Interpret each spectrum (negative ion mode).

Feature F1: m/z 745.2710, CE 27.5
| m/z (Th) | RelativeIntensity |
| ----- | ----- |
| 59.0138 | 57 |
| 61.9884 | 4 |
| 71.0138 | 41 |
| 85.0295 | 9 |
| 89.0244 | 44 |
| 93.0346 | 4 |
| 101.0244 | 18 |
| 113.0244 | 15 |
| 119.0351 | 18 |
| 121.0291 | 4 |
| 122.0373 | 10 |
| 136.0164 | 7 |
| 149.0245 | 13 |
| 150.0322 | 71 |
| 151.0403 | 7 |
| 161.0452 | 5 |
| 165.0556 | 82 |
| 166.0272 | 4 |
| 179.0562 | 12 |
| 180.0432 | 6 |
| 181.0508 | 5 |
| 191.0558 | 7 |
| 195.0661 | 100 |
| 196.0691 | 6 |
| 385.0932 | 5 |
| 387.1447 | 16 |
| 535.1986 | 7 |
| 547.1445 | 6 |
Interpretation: Likely formula C37H46O16 ([M-H]-, ion C37H45O16-).
Fragment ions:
59.0138: C2H3O2-
71.0138: C3H3O2-
85.0295: C4H5O2-
89.0244: C3H5O3-
93.0346: C6H5O-
101.0244: C4H5O3-
113.0244: C5H5O3-
119.0351: C4H7O4-
122.0373: C7H6O2-•
149.0245: C8H5O3-
150.0322: C8H6O3-•
151.0403: C8H7O3-
161.0452: C6H9O5-
165.0556: C9H9O3-
179.0562: C6H11O6-
181.0508: C9H9O4-
191.0558: C7H11O6-
195.0661: C10H11O4-
385.0932: C20H17O8-
387.1447: C21H23O7-
535.1986: C30H31O9-

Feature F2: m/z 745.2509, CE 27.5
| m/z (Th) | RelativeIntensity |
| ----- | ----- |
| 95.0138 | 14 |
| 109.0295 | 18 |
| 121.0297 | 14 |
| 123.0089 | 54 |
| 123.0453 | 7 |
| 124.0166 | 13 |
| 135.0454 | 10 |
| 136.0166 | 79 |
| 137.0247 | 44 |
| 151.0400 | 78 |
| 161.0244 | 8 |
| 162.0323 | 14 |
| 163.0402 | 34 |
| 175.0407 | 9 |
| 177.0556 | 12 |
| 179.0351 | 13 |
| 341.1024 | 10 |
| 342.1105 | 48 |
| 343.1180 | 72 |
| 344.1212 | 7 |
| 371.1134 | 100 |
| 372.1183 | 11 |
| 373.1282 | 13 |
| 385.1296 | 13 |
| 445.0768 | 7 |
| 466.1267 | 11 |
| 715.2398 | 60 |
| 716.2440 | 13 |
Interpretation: Likely formula C40H42O14 ([M-H]-, ion C40H41O14-). Class: Furanoid lignans.
Fragment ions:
95.0138: C5H3O2-
109.0295: C6H5O2-
121.0297: C7H5O2-
123.0453: C7H7O2-
124.0166: C6H4O3-•
135.0454: C8H7O2-
136.0166: C7H4O3-•
137.0247: C7H5O3-
151.0400: C8H7O3-
161.0244: C9H5O3-
162.0323: C9H6O3-•
163.0402: C9H7O3-
175.0407: C10H7O3-
177.0556: C10H9O3-
179.0351: C9H7O4-
371.1134: C20H19O7-
385.1296: C21H21O7-
466.1267: C25H22O9-•
715.2398: C39H39O13- loss of CH2O

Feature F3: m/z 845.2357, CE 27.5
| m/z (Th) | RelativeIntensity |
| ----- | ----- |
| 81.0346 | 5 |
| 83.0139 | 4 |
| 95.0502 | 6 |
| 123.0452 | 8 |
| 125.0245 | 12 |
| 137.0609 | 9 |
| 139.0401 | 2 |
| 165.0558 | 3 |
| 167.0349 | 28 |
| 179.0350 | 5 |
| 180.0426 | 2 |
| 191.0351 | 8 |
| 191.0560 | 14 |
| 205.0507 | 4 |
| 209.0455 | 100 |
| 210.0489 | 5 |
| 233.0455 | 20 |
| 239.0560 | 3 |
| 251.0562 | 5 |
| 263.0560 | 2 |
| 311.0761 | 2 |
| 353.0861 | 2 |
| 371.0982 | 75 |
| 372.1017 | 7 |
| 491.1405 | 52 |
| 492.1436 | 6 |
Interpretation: Ion formula C36H45O23-; adduct and structure open.
Fragment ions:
81.0346: C5H5O-
95.0502: C6H7O-
123.0452: C7H7O2-
125.0245: C6H5O3-
137.0609: C8H9O2-
167.0349: C8H7O4-
179.0350: C9H7O4-
191.0351: C10H7O4-
191.0560: C7H11O6-
209.0455: C10H9O5-
233.0455: C12H9O5-
251.0562: C12H11O6-
371.0982: C16H19O10-
491.1405: C20H27O14-

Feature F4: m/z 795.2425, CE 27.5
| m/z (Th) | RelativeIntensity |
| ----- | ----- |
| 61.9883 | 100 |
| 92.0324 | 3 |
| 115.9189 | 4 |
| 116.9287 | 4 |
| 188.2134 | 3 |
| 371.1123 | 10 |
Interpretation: Unknown.

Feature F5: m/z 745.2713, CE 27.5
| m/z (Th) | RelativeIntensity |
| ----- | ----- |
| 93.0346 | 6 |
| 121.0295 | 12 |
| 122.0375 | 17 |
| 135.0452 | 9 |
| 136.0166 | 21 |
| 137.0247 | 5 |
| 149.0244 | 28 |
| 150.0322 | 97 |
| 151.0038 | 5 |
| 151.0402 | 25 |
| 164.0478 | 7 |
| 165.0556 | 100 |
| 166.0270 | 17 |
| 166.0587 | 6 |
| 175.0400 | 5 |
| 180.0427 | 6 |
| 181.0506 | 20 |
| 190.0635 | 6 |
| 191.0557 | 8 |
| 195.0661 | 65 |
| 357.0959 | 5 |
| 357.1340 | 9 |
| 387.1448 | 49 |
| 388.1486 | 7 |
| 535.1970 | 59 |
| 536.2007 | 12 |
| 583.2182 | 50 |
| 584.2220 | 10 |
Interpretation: Likely formula C37H46O16 ([M-H]-, ion C37H45O16-).
Fragment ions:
93.0346: C6H5O-
121.0295: C7H5O2-
122.0375: C7H6O2-•
135.0452: C8H7O2-
136.0166: C7H4O3-•
137.0247: C7H5O3-
149.0244: C8H5O3-
150.0322: C8H6O3-•
151.0402: C8H7O3-
165.0556: C9H9O3-
166.0270: C8H6O4-•
175.0400: C10H7O3-
181.0506: C9H9O4-
191.0557: C7H11O6-
195.0661: C10H11O4-
357.1340: C20H21O6-
387.1448: C21H23O7-
535.1970: C30H31O9-
583.2182: C31H35O11-

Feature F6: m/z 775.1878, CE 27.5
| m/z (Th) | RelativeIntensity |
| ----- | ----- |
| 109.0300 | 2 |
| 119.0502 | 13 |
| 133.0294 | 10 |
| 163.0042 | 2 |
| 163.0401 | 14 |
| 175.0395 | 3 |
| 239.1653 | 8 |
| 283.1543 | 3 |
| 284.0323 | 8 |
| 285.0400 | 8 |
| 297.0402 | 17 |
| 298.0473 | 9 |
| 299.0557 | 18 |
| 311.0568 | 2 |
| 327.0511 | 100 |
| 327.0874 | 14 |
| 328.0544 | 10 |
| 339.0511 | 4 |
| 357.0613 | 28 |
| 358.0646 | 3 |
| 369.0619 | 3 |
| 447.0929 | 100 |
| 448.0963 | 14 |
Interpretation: No annotation.

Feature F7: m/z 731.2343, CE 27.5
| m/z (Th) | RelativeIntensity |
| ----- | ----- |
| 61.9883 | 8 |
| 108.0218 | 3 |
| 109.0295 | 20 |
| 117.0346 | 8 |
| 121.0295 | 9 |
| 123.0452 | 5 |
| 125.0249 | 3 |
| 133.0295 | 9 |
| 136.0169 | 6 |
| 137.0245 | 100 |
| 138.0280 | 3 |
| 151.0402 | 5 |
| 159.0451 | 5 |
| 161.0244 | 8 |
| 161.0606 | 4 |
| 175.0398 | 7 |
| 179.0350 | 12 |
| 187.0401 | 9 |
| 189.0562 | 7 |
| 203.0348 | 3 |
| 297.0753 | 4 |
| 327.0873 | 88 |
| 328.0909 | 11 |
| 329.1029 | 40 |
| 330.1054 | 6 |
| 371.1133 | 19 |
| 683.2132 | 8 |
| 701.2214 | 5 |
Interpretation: Likely formula C39H40O14 ([M-H]-, ion C39H39O14-).
Fragment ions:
109.0295: C6H5O2-
117.0346: C8H5O-
121.0295: C7H5O2-
123.0452: C7H7O2-
133.0295: C8H5O2-
137.0245: C7H5O3-
151.0402: C8H7O3-
159.0451: C10H7O2-
161.0244: C9H5O3-
161.0606: C10H9O2-
175.0398: C10H7O3-
179.0350: C9H7O4-
187.0401: C11H7O3-
189.0562: C11H9O3-
327.0873: C18H15O6-
329.1029: C18H17O6-
371.1133: C20H19O7-
683.2132: C38H35O12- loss of CH4O2

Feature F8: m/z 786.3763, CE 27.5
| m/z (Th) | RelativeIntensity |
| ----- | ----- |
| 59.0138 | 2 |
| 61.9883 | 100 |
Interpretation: Not annotated.

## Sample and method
Organism listed for the study: Zanthoxylum armatum
MS platform: Q Exactive
Project: Reference metabolome of Zanthoxylum armatum, several tissues, redundant spectra removed
